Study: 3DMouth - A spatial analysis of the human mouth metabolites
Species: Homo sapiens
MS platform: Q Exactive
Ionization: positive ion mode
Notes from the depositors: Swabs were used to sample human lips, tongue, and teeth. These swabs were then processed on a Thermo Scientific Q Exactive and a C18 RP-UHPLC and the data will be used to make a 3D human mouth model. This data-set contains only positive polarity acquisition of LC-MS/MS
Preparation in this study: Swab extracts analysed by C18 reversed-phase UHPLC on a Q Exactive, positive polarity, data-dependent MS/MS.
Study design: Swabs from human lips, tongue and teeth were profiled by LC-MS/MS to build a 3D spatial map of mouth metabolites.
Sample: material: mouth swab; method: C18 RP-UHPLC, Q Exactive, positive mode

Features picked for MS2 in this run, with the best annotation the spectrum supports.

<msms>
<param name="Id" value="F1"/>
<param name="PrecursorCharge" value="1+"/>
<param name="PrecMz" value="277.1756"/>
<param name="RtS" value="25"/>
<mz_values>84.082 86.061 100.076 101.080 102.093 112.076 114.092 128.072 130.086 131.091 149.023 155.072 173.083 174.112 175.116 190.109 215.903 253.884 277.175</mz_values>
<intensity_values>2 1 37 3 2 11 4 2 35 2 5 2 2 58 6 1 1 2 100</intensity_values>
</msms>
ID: Likely formula C12H24N2O5 ([M+H]+, ion C12H25N2O5+). Likely class: Oxazinanes. Confidence 0.92.
Chance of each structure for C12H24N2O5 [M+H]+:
[O-][N+]1(CCOCC[N+]2([O-])CCOCC2)CCOCC1 (in silico) 0.15
4-[2-(2-morpholin-4-yloxyethoxy)ethoxy]morpholine, C(CON1CCOCC1)OCCON1CCOCC1 0.04
something else 0.81
Peak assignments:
m/z 277.175 precursor
m/z 174.112 C8H16NO3+
m/z 149.023 C8H5O3+
m/z 130.086 C6H12NO2+
m/z 114.092 C6H12NO+
m/z 112.076 C6H10NO+
m/z 100.076 C5H10NO+

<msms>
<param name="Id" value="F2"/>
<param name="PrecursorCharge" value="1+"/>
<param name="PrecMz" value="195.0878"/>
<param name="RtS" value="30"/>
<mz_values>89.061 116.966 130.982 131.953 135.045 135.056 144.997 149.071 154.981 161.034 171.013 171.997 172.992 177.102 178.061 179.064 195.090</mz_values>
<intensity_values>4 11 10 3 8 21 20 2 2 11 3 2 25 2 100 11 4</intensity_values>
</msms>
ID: The ion is C8H11N4O2+. Confidence 1.00.
Chance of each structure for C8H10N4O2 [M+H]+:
[3-(carbamoylamino)phenyl]urea, NC(=O)Nc1cccc(NC(N)=O)c1 0.38
3-(2-carbamoylhydrazinyl)benzamide, NC(=O)NNc1cccc(C(N)=O)c1 0.04
something else 0.58
Peak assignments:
m/z 195.090 precursor
m/z 178.061 C8H8N3O2+ (NH3 lost)
m/z 135.056 C7H7N2O+ (CH4N2O lost)

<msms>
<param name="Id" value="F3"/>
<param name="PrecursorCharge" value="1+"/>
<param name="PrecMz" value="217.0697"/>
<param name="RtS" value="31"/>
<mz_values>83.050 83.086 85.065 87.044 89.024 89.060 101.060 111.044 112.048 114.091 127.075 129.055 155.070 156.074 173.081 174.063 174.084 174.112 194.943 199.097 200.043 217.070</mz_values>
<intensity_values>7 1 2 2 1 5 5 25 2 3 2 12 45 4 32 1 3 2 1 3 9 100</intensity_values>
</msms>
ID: The ion is C8H10N4NaO2+. Another ion of the same compound would help confirm this. Confidence 0.98.
Peak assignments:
m/z 217.070 precursor
m/z 200.043 C8H7N3NaO2+ (NH3 lost)
m/z 111.044 C6H7O2+
m/z 101.060 C5H9O2+
m/z 83.050 C5H7O+

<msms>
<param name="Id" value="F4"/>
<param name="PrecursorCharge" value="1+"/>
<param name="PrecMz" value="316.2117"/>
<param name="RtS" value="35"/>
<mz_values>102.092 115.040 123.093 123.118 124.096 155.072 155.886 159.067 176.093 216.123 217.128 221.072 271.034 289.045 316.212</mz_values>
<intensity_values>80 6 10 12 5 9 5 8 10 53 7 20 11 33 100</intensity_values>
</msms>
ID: Likely formula C16H29NO5 ([M+H]+, ion C16H30NO5+). Confidence 0.95.
Chance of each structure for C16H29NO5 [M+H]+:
COC(=O)CCC(=O)OCCN1C(C)(C)CC(O)CC1(C)C 0.37
C=C(CC(=O)OC)OOCCN1C(C)(C)CC(O)CC1(C)C 0.04
CC1(C)CC(O)CC(C)(C)N1CCOC(=O)CCCC(=O)O (in silico) 0.03
something else 0.56
Peak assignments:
m/z 316.212 precursor
m/z 216.123 C10H18NO4+
m/z 176.093 C7H14NO4+
m/z 159.067 C7H11O4+
m/z 123.118 C9H15+
m/z 115.040 C5H7O3+
m/z 102.092 C5H12NO+

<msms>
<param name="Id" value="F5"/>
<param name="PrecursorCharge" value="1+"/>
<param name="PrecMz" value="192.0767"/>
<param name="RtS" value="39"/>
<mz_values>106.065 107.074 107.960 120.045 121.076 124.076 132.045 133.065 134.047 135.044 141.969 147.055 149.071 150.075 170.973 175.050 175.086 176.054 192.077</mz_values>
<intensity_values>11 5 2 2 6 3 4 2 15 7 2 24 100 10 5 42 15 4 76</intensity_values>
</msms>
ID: The ion is C9H10N3O2+. Confidence 1.00.
Peak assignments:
m/z 192.077 precursor
m/z 175.050 C9H7N2O2+ (NH3 lost)
m/z 149.071 C8H9N2O+ (HNCO lost)
m/z 147.055 C8H7N2O+ (CH3NO lost)
m/z 135.044 C8H7O2+ (CH3N3 lost)
m/z 132.045 C8H6NO+ (CH4N2O lost)
m/z 121.076 C7H9N2+ (C2HNO2 lost)
m/z 106.065 C7H8N+ (C2H2N2O2 lost)

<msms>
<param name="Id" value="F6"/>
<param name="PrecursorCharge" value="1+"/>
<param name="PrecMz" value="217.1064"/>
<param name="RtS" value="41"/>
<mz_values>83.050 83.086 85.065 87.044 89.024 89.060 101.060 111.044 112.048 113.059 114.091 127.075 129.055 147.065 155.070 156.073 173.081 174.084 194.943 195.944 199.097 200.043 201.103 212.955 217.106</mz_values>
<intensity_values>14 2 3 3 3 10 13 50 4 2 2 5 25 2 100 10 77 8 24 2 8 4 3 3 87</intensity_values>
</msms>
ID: The ion is C10H17O5+. Confidence 0.99.
Peak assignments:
m/z 217.106 precursor
m/z 199.097 C10H15O4+ (H2O lost)
m/z 129.055 C6H9O3+ (C4H8O2 lost)
m/z 127.075 C7H11O2+ (C3H6O3 lost)
m/z 111.044 C6H7O2+
m/z 101.060 C5H9O2+
m/z 89.060 C4H9O2+
m/z 83.050 C5H7O+

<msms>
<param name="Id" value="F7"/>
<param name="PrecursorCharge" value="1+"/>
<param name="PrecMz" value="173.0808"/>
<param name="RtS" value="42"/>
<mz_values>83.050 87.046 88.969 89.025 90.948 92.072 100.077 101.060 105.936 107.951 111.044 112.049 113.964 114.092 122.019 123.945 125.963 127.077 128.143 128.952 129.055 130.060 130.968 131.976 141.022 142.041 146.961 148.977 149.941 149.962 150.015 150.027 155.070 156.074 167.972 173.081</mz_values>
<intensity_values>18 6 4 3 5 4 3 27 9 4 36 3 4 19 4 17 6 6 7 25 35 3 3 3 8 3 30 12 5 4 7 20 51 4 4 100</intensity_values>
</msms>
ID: The ion is C8H13O4+. Possibly formed in the source. Confidence 0.99.
Peak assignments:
m/z 129.055 C6H9O3+ (C2H4O lost)
m/z 127.077 C7H11O2+ (CH2O2 lost)
m/z 111.044 C6H7O2+ (C2H6O2 lost)
m/z 101.060 C5H9O2+ (C3H4O2 lost)
m/z 89.025 C3H5O3+ (C5H8O lost)
m/z 87.046 C4H7O2+ (C4H6O2 lost)
m/z 83.050 C5H7O+ (C3H6O3 lost)

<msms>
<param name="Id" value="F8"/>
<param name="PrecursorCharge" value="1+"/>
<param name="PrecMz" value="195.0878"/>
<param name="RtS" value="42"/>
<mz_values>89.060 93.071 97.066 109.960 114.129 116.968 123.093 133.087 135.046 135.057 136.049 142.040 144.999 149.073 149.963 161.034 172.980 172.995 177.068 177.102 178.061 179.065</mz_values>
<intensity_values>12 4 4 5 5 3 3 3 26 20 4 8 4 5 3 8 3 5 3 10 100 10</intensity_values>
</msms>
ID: The ion is C8H11N4O2+. Confidence 1.00.
Chance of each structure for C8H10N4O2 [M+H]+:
[3-(carbamoylamino)phenyl]urea, NC(=O)Nc1cccc(NC(N)=O)c1 0.38
3-(2-carbamoylhydrazinyl)benzamide, NC(=O)NNc1cccc(C(N)=O)c1 0.04
something else 0.58
Peak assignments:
m/z 178.061 C8H8N3O2+ (NH3 lost)
m/z 135.057 C7H7N2O+ (CH4N2O lost)
m/z 97.066 C6H9O+ (C2H2N4O lost)
